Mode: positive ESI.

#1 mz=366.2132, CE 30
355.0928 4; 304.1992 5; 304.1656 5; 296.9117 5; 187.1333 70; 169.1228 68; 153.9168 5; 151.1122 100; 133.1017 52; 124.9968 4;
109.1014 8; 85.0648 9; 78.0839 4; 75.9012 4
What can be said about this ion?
C16H32NO8+; most likely C16H28O8 as [M+NH4]+. No structure assigned. RT 177 s.
Fragment ions: 85.0648 = C5H9O+; 109.1014 = C8H13+; 133.1017 = C10H13+; 151.1122 = C10H15O+; 169.1228 = C10H17O2+ (C6H15NO6 lost); 187.1333 = C10H19O3+ (C6H13NO5 lost)

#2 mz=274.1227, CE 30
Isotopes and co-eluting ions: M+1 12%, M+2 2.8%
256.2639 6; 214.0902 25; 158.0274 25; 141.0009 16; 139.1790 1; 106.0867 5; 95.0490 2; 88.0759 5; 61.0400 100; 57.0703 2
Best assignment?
Best formula C11H19N3O3S as [M+H]+; not identified further. RT 177 s.
Fragment ions: 88.0759 = C4H10NO+ (C7H10N2O2S lost); 106.0867 = C4H12NO2+ (C7H8N2OS lost); 141.0009 = C6H5O2S+ (C5H15N3O lost); 158.0274 = C6H8NO2S+ (C5H12N2O lost); 214.0902 = C10H16NO2S+ (CH4N2O lost)

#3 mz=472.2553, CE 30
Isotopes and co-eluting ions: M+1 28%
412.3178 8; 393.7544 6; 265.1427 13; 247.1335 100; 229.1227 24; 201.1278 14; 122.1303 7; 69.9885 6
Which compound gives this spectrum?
C23H38NO9+; most likely C23H34O9 as [M+NH4]+. No structure assigned. Likely class: Prenol lipids. RT 182 s.
Fragment ions: 201.1278 = C14H17O+; 229.1227 = C15H17O2+; 247.1335 = C15H19O3+

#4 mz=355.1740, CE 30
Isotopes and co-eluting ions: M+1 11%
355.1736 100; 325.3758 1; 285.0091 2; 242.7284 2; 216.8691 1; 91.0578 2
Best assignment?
Unassigned. RT 197 s.

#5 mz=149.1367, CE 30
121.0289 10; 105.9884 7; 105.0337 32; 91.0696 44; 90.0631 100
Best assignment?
Unknown. RT 198 s.

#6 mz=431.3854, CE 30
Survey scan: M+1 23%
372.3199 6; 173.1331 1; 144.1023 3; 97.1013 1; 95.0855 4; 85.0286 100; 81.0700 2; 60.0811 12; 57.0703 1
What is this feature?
Not annotated. RT 199 s.

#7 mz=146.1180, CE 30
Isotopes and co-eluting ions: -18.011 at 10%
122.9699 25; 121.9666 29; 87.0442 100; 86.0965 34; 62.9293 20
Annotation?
The ion is C7H16NO2+. RT 200 s.
Candidates, with the chance of each: 0.22 Acetylcholine, CC(=O)OCC[N+](C)(C)C as [M]+; 0.07 2-[ethyl(methyl)amino]ethyl acetate, CCN(C)CCOC(C)=O as [M+H]+; 0.71 other
Fragment ions: 86.0965 = C5H12N+ (C2H4O2 lost); 87.0442 = C4H7O2+ (C3H9N lost)

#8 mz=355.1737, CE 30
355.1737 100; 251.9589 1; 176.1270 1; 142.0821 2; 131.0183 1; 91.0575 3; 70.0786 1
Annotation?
Unassigned. RT 200 s.

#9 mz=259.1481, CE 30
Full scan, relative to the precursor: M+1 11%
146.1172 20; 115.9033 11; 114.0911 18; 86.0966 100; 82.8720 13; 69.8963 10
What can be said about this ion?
The ion is C12H23N2O2S+. This ion alone may not settle the call. RT 216 s.
Fragment ions: 86.0966 = C5H12N+ (C7H11NO2S lost); 114.0911 = C6H12NO+ (C6H11NOS lost); 146.1172 = C7H16NO2+ (C5H7NS lost)

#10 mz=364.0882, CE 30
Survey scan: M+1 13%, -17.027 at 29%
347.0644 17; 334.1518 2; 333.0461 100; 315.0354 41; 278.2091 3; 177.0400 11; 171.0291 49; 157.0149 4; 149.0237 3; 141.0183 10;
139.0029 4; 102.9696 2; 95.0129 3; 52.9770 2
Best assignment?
C13H18NO11+; most likely C13H14O11 as [M+NH4]+. No structure assigned. RT 220 s.
Fragment ions: 141.0183 = C6H5O4+; 171.0291 = C7H7O5+ (C6H11NO6 lost); 177.0400 = C6H9O6+ (C7H9NO5 lost); 315.0354 = C12H11O10+ (CH7NO lost); 333.0461 = C12H13O11+ (CH5N lost)

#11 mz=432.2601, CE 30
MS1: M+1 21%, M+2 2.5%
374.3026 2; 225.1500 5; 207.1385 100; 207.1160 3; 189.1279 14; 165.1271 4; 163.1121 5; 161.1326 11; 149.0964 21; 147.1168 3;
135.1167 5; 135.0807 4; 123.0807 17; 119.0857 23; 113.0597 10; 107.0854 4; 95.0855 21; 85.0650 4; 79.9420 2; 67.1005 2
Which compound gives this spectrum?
C21H38NO8+; most likely C21H34O8 as [M+NH4]+. No structure assigned. RT 238 s.
Fragment ions: 85.0650 = C5H9O+; 95.0855 = C7H11+; 113.0597 = C6H9O2+; 119.0857 = C9H11+; 123.0807 = C8H11O+; 135.0807 = C9H11O+; 135.1167 = C10H15+; 149.0964 = C10H13O+; 161.1326 = C12H17+; 163.1121 = C11H15O+; 165.1271 = C11H17O+; 189.1279 = C13H17O+; 207.1385 = C13H19O2+; 225.1500 = C13H21O3+

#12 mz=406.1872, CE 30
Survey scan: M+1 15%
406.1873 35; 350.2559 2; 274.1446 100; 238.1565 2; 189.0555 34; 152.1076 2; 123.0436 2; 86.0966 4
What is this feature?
The ion is C21H28NO7+. RT 263 s.
Fragment ions: 189.0555 = C11H9O3+; 274.1446 = C16H20NO3+ (C5H8O4 lost); 406.1873 = precursor

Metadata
Source: Homo sapiens
Mass spectrometer: Thermo Q Exactive Plus Orbitrap
Sample: time: time point 6; method: HILIC, positive mode; material: jejunum lumen supernatant; factor: Time point 6
Project: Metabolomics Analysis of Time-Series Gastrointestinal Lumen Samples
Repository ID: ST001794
